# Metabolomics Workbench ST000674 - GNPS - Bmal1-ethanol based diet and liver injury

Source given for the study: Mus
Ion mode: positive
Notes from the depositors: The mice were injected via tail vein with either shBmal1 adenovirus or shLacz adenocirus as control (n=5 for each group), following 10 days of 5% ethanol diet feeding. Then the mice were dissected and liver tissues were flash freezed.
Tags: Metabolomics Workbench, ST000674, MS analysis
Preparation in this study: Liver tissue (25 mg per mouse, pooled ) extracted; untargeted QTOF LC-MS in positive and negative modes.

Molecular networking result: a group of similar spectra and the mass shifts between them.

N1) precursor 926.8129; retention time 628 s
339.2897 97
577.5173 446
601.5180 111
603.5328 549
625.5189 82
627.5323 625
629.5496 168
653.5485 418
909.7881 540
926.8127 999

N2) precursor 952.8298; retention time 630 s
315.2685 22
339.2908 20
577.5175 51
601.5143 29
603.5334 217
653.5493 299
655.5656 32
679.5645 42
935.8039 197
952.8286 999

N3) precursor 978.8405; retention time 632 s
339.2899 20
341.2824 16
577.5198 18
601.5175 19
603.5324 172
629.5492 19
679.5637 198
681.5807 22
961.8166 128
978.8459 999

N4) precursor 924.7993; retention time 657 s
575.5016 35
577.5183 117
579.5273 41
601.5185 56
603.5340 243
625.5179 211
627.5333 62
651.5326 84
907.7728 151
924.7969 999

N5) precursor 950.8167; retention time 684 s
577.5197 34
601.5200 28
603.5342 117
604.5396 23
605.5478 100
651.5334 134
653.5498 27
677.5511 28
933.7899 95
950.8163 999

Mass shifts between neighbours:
N3 = N2 +C2H2 (26.0107)
N2 = N4 +C2H4 (28.0306)
N2 = N1 +C2H2 (26.0170)
N2 = N5 +H2 (2.0132)

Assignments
N2: [M+NH4]+ of TG 58:6, C61H106O6 (rule-based lipid annotation).
N3: Ion C63H112NO6+, likely [M+NH4]+ of C63H108O6; structure open. Likely class: Glycerolipids.
N4: triacylglycerol; TG 56:6; C59H102O6; [M+NH4]+.
N1: Level 3: TG 56:5 | C59H104O6 | [M+NH4]+.
N5: triacylglycerol; TG 58:7; C61H104O6; [M+NH4]+.
